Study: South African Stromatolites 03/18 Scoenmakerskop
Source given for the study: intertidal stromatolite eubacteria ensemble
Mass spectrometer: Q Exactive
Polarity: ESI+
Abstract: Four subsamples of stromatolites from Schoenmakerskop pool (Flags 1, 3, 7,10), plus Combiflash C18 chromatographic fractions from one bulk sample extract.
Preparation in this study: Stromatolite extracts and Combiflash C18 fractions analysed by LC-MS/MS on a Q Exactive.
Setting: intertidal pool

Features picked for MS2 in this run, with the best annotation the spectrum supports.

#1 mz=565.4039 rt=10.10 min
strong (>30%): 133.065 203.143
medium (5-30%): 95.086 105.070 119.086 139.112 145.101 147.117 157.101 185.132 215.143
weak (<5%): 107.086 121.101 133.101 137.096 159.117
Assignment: Neutral formula C40H52O2 ([M+H]+); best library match Canthaxanthin (Euglenanone), SMILES CC(C=CC=C(C)C=CC1=C(C)C(=O)CCC1(C)C)=CC=CC=C(C)C=CC=C(C)C=CC1=C(C)C(=O)CCC1(C)C.
Assigned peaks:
  m/z 95.086 C7H11+
  m/z 105.070 C8H9+
  m/z 107.086 C8H11+
  m/z 119.086 C9H11+
  m/z 133.065 C9H9O+
  m/z 133.101 C10H13+
  m/z 137.096 C9H13O+ from *C1=C(C)C(=O)CCC1(C)C
  m/z 139.112 C9H15O+ from *C1=C(C)C(=O)CCC1(C)C
  m/z 145.101 C11H13+
  m/z 147.117 C11H15+
  m/z 157.101 C12H13+
  m/z 159.117 C12H15+
  m/z 185.132 C14H17+
  m/z 203.143 C14H19O+ from *C=C(C)C=CC1=C(C)C(=O)CCC1(C)C
  m/z 215.143 C15H19O+

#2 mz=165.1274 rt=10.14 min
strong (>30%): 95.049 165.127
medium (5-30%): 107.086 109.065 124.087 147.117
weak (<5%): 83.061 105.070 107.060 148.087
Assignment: Ion formula C11H17O+; adduct and structure open.
Assigned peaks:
  m/z 95.049 C6H7O+ (loss of C5H10)
  m/z 105.070 C8H9+ (loss of C3H8O)
  m/z 107.086 C8H11+ (loss of C3H6O)
  m/z 109.065 C7H9O+ (loss of C4H8)
  m/z 147.117 C11H15+ (loss of H2O)
  m/z 165.127 C11H17O+ (precursor)

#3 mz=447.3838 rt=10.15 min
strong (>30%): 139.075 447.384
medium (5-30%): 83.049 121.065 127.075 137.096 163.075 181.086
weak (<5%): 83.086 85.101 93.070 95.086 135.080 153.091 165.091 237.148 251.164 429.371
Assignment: Ion formula C29H51O3+; adduct and structure open.
Assigned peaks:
  m/z 83.049 C5H7O+
  m/z 83.086 C6H11+
  m/z 85.101 C6H13+
  m/z 93.070 C7H9+
  m/z 95.086 C7H11+
  m/z 121.065 C8H9O+
  m/z 127.075 C7H11O2+
  m/z 135.080 C9H11O+
  m/z 137.096 C9H13O+
  m/z 139.075 C8H11O2+
  m/z 153.091 C9H13O2+
  m/z 163.075 C10H11O2+
  m/z 165.091 C10H13O2+
  m/z 181.086 C10H13O3+
  m/z 237.148 C14H21O3+
  m/z 251.164 C15H23O3+
  m/z 447.384 C29H51O3+ (precursor)

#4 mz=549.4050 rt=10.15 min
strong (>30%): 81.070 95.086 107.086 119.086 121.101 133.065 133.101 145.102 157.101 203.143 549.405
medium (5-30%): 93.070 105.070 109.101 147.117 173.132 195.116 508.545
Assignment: Formula only (level 4): C38H54O, [M+Na]+.
Assigned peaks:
  m/z 81.070 C6H9+
  m/z 93.070 C7H9+
  m/z 95.086 C7H11+
  m/z 105.070 C8H9+
  m/z 107.086 C8H11+
  m/z 109.101 C8H13+
  m/z 119.086 C9H11+
  m/z 133.065 C9H9O+
  m/z 133.101 C10H13+
  m/z 145.102 C11H13+
  m/z 147.117 C11H15+
  m/z 157.101 C12H13+
  m/z 173.132 C13H17+
  m/z 195.116 C15H15+
  m/z 203.143 C14H19O+
  m/z 549.405 C38H54NaO+ (precursor)

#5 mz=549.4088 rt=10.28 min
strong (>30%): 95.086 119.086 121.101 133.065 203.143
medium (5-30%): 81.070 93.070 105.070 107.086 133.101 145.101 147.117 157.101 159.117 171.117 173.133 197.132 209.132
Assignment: Tentative composition C40H53O+. Likely class: Prenol lipids.
Assigned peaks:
  m/z 81.070 C6H9+
  m/z 93.070 C7H9+
  m/z 95.086 C7H11+
  m/z 105.070 C8H9+
  m/z 107.086 C8H11+
  m/z 119.086 C9H11+
  m/z 133.065 C9H9O+
  m/z 133.101 C10H13+
  m/z 145.101 C11H13+
  m/z 147.117 C11H15+
  m/z 157.101 C12H13+
  m/z 159.117 C12H15+
  m/z 171.117 C13H15+
  m/z 173.133 C13H17+
  m/z 197.132 C15H17+
  m/z 203.143 C14H19O+
  m/z 209.132 C16H17+

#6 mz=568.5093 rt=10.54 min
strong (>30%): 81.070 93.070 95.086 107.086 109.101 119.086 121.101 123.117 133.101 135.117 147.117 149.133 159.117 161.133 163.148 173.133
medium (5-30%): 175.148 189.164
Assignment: Tentative composition C38H66NO2+.
Assigned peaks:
  m/z 81.070 C6H9+
  m/z 93.070 C7H9+
  m/z 95.086 C7H11+
  m/z 107.086 C8H11+
  m/z 109.101 C8H13+
  m/z 119.086 C9H11+
  m/z 123.117 C9H15+
  m/z 133.101 C10H13+
  m/z 135.117 C10H15+
  m/z 147.117 C11H15+
  m/z 149.133 C11H17+
  m/z 159.117 C12H15+
  m/z 161.133 C12H17+
  m/z 163.148 C12H19+
  m/z 173.133 C13H17+
  m/z 175.148 C13H19+
  m/z 189.164 C14H21+

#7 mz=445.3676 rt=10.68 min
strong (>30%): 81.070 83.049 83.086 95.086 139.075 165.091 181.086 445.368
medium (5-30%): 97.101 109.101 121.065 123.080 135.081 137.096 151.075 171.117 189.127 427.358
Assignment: Ion formula C29H49O3+; adduct and structure open.
Assigned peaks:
  m/z 81.070 C6H9+
  m/z 83.049 C5H7O+
  m/z 83.086 C6H11+
  m/z 95.086 C7H11+
  m/z 97.101 C7H13+
  m/z 109.101 C8H13+
  m/z 121.065 C8H9O+
  m/z 123.080 C8H11O+
  m/z 135.081 C9H11O+
  m/z 137.096 C9H13O+
  m/z 139.075 C8H11O2+
  m/z 151.075 C9H11O2+
  m/z 165.091 C10H13O2+
  m/z 171.117 C13H15+
  m/z 181.086 C10H13O3+
  m/z 189.127 C13H17O+
  m/z 427.358 C29H47O2+ (loss of H2O)
  m/z 445.368 C29H49O3+ (precursor)

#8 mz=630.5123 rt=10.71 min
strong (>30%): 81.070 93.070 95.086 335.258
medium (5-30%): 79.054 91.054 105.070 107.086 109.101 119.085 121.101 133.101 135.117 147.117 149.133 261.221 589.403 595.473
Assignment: Lipid: DG 18:3_18:3 (C39H64O5, [M+NH4]+).
Assigned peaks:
  m/z 79.054 C6H7+
  m/z 81.070 C6H9+
  m/z 91.054 C7H7+
  m/z 93.070 C7H9+
  m/z 95.086 C7H11+
  m/z 105.070 C8H9+
  m/z 107.086 C8H11+
  m/z 109.101 C8H13+
  m/z 119.085 C9H11+
  m/z 133.101 C10H13+
  m/z 135.117 C10H15+
  m/z 147.117 C11H15+
  m/z 149.133 C11H17+
  m/z 261.221 C18H29O+
  m/z 335.258 C21H35O3+
  m/z 595.473 C39H63O4+ (loss of H2O + NH3)

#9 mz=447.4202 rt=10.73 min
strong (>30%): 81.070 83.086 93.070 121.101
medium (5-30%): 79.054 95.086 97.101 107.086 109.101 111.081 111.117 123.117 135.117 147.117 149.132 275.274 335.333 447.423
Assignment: Tentative composition C30H55O2+.
Assigned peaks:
  m/z 79.054 C6H7+
  m/z 81.070 C6H9+
  m/z 83.086 C6H11+
  m/z 93.070 C7H9+
  m/z 95.086 C7H11+
  m/z 97.101 C7H13+
  m/z 107.086 C8H11+
  m/z 109.101 C8H13+
  m/z 111.081 C7H11O+
  m/z 111.117 C8H15+
  m/z 123.117 C9H15+
  m/z 135.117 C10H15+
  m/z 147.117 C11H15+
  m/z 149.132 C11H17+
  m/z 275.274 C20H35+
  m/z 447.423 C30H55O2+ (precursor)

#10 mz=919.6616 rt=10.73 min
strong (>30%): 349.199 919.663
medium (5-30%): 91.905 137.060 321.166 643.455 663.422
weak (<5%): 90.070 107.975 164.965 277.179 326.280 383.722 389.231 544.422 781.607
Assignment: No confident match or formula.

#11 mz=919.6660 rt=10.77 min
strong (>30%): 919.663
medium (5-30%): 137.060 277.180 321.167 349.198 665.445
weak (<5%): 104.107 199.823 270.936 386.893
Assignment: Not annotated.

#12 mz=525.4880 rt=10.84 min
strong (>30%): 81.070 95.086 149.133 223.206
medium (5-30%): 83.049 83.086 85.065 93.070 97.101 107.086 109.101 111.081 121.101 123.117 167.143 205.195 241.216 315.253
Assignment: Tentative composition C33H65O4+.
Assigned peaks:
  m/z 81.070 C6H9+
  m/z 83.049 C5H7O+
  m/z 83.086 C6H11+
  m/z 85.065 C5H9O+
  m/z 93.070 C7H9+
  m/z 95.086 C7H11+
  m/z 97.101 C7H13+
  m/z 107.086 C8H11+
  m/z 109.101 C8H13+
  m/z 111.081 C7H11O+
  m/z 123.117 C9H15+
  m/z 149.133 C11H17+
  m/z 167.143 C11H19O+
  m/z 205.195 C15H25+
  m/z 223.206 C15H27O+
  m/z 241.216 C15H29O2+
  m/z 315.253 C18H35O4+

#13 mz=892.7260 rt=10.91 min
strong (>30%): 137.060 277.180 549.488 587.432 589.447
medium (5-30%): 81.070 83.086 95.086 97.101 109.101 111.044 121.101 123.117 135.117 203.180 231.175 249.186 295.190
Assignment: Likely formula C53H94O9 ([M+NH4]+, ion C53H98NO9+).
Assigned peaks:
  m/z 81.070 C6H9+
  m/z 83.086 C6H11+
  m/z 95.086 C7H11+
  m/z 97.101 C7H13+
  m/z 109.101 C8H13+
  m/z 111.044 C6H7O2+
  m/z 123.117 C9H15+
  m/z 135.117 C10H15+
  m/z 137.060 C8H9O2+
  m/z 203.180 C15H23+
  m/z 231.175 C16H23O+
  m/z 249.186 C16H25O2+
  m/z 277.180 C17H25O3+
  m/z 295.190 C17H27O4+
  m/z 549.488 C35H65O4+
  m/z 589.447 C36H61O6+

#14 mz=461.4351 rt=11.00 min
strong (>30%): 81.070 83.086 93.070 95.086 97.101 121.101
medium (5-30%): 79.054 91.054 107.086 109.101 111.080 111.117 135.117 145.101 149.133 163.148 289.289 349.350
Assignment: Ion formula C31H57O2+; adduct and structure open.
Assigned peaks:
  m/z 79.054 C6H7+
  m/z 81.070 C6H9+
  m/z 83.086 C6H11+
  m/z 91.054 C7H7+
  m/z 93.070 C7H9+
  m/z 95.086 C7H11+
  m/z 97.101 C7H13+
  m/z 107.086 C8H11+
  m/z 109.101 C8H13+
  m/z 111.080 C7H11O+
  m/z 111.117 C8H15+
  m/z 135.117 C10H15+
  m/z 145.101 C11H13+
  m/z 149.133 C11H17+
  m/z 163.148 C12H19+
  m/z 289.289 C21H37+

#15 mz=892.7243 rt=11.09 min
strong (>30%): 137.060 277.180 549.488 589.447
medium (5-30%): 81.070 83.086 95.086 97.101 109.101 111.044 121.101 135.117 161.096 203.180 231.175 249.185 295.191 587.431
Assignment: Likely formula C53H94O9 ([M+NH4]+, ion C53H98NO9+).
Assigned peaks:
  m/z 81.070 C6H9+
  m/z 83.086 C6H11+
  m/z 95.086 C7H11+
  m/z 97.101 C7H13+
  m/z 109.101 C8H13+
  m/z 111.044 C6H7O2+
  m/z 135.117 C10H15+
  m/z 137.060 C8H9O2+
  m/z 161.096 C11H13O+
  m/z 203.180 C15H23+
  m/z 231.175 C16H23O+
  m/z 249.185 C16H25O2+
  m/z 277.180 C17H25O3+
  m/z 295.191 C17H27O4+
  m/z 549.488 C35H65O4+
  m/z 589.447 C36H61O6+

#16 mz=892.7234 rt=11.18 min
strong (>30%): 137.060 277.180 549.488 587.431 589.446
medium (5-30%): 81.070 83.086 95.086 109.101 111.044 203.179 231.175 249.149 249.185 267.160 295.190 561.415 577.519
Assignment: Likely formula C53H94O9 ([M+NH4]+, ion C53H98NO9+).
Assigned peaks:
  m/z 81.070 C6H9+
  m/z 83.086 C6H11+
  m/z 95.086 C7H11+
  m/z 109.101 C8H13+
  m/z 111.044 C6H7O2+
  m/z 137.060 C8H9O2+
  m/z 203.179 C15H23+
  m/z 231.175 C16H23O+
  m/z 249.149 C15H21O3+
  m/z 249.185 C16H25O2+
  m/z 267.160 C15H23O4+
  m/z 277.180 C17H25O3+
  m/z 295.190 C17H27O4+
  m/z 549.488 C35H65O4+
  m/z 561.415 C34H57O6+
  m/z 577.519 C37H69O4+
  m/z 589.446 C36H61O6+

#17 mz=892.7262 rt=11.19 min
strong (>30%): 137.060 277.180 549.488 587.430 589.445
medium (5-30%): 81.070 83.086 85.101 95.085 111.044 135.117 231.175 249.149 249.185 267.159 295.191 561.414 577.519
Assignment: Likely formula C53H94O9 ([M+NH4]+, ion C53H98NO9+).
Assigned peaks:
  m/z 81.070 C6H9+
  m/z 83.086 C6H11+
  m/z 85.101 C6H13+
  m/z 95.085 C7H11+
  m/z 111.044 C6H7O2+
  m/z 135.117 C10H15+
  m/z 137.060 C8H9O2+
  m/z 231.175 C16H23O+
  m/z 249.149 C15H21O3+
  m/z 249.185 C16H25O2+
  m/z 267.159 C15H23O4+
  m/z 277.180 C17H25O3+
  m/z 295.191 C17H27O4+
  m/z 549.488 C35H65O4+
  m/z 561.414 C34H57O6+
  m/z 577.519 C37H69O4+
  m/z 589.445 C36H61O6+

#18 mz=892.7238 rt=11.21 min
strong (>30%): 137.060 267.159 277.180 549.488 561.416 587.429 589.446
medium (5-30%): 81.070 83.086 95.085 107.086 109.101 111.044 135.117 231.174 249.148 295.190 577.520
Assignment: Likely formula C53H94O9 ([M+NH4]+, ion C53H98NO9+).
Assigned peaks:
  m/z 81.070 C6H9+
  m/z 83.086 C6H11+
  m/z 95.085 C7H11+
  m/z 107.086 C8H11+
  m/z 109.101 C8H13+
  m/z 111.044 C6H7O2+
  m/z 135.117 C10H15+
  m/z 137.060 C8H9O2+
  m/z 231.174 C16H23O+
  m/z 249.148 C15H21O3+
  m/z 267.159 C15H23O4+
  m/z 277.180 C17H25O3+
  m/z 295.190 C17H27O4+
  m/z 549.488 C35H65O4+
  m/z 561.416 C34H57O6+
  m/z 577.520 C37H69O4+
  m/z 589.446 C36H61O6+

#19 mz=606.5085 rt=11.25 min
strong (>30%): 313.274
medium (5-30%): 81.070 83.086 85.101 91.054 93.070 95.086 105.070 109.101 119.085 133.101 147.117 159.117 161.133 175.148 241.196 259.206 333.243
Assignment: Likely formula C37H64O5 ([M+NH4]+, ion C37H68NO5+).
Assigned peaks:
  m/z 81.070 C6H9+
  m/z 83.086 C6H11+
  m/z 85.101 C6H13+
  m/z 91.054 C7H7+
  m/z 93.070 C7H9+
  m/z 95.086 C7H11+
  m/z 105.070 C8H9+
  m/z 109.101 C8H13+
  m/z 119.085 C9H11+
  m/z 133.101 C10H13+
  m/z 147.117 C11H15+
  m/z 159.117 C12H15+
  m/z 161.133 C12H17+
  m/z 175.148 C13H19+
  m/z 241.196 C18H25+
  m/z 259.206 C18H27O+
  m/z 313.274 C19H37O3+
  m/z 333.243 C21H33O3+

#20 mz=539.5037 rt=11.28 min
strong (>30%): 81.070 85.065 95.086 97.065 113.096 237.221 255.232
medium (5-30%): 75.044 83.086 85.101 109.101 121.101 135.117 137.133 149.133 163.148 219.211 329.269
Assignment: Ion formula C34H67O4+; adduct and structure open.
Assigned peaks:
  m/z 75.044 C3H7O2+
  m/z 81.070 C6H9+
  m/z 83.086 C6H11+
  m/z 85.065 C5H9O+
  m/z 85.101 C6H13+
  m/z 95.086 C7H11+
  m/z 97.065 C6H9O+
  m/z 109.101 C8H13+
  m/z 113.096 C7H13O+
  m/z 135.117 C10H15+
  m/z 137.133 C10H17+
  m/z 149.133 C11H17+
  m/z 163.148 C12H19+
  m/z 219.211 C16H27+
  m/z 237.221 C16H29O+
  m/z 255.232 C16H31O2+
  m/z 329.269 C19H37O4+

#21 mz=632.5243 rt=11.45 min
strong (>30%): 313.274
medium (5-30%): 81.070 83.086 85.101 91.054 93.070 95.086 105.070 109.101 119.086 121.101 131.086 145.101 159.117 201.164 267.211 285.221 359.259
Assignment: Tentative composition C39H70NO5+.
Assigned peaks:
  m/z 81.070 C6H9+
  m/z 83.086 C6H11+
  m/z 85.101 C6H13+
  m/z 91.054 C7H7+
  m/z 93.070 C7H9+
  m/z 95.086 C7H11+
  m/z 105.070 C8H9+
  m/z 109.101 C8H13+
  m/z 119.086 C9H11+
  m/z 131.086 C10H11+
  m/z 145.101 C11H13+
  m/z 159.117 C12H15+
  m/z 201.164 C15H21+
  m/z 267.211 C20H27+
  m/z 285.221 C20H29O+
  m/z 313.274 C19H37O3+
  m/z 359.259 C23H35O3+

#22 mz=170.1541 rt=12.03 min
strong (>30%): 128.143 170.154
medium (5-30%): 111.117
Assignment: Likely formula C10H19NO ([M+H]+, ion C10H20NO+).
Assigned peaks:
  m/z 111.117 C8H15+ (loss of C2H5NO)
  m/z 128.143 C8H18N+ (loss of C2H2O)
  m/z 170.154 C10H20NO+ (precursor)

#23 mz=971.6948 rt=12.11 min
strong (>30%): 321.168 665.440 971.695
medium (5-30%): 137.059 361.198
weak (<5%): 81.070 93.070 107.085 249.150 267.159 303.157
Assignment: No confident match or formula.

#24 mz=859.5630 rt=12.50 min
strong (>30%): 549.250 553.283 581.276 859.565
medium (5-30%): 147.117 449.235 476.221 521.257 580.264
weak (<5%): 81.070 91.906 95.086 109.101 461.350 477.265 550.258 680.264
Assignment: No confident match or formula.

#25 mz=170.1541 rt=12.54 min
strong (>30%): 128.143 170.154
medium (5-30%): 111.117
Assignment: Likely formula C10H19NO ([M+H]+, ion C10H20NO+).
Assigned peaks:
  m/z 111.117 C8H15+ (loss of C2H5NO)
  m/z 128.143 C8H18N+ (loss of C2H2O)
  m/z 170.154 C10H20NO+ (precursor)

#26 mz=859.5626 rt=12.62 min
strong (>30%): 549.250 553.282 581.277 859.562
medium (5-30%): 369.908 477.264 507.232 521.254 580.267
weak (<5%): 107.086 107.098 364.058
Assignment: Unknown.

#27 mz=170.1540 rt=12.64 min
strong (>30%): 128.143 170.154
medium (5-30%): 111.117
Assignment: Likely formula C10H19NO ([M+H]+, ion C10H20NO+).
Assigned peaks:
  m/z 111.117 C8H15+ (loss of C2H5NO)
  m/z 128.143 C8H18N+ (loss of C2H2O)
  m/z 170.154 C10H20NO+ (precursor)

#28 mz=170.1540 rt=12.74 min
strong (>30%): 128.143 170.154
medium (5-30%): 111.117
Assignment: Likely formula C10H19NO ([M+H]+, ion C10H20NO+).
Assigned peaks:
  m/z 111.117 C8H15+ (loss of C2H5NO)
  m/z 128.143 C8H18N+ (loss of C2H2O)
  m/z 170.154 C10H20NO+ (precursor)

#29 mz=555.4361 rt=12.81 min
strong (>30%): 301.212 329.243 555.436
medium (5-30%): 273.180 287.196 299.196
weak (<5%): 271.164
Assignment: Precursor ion composition C33H64O2PS+; no structure assigned.
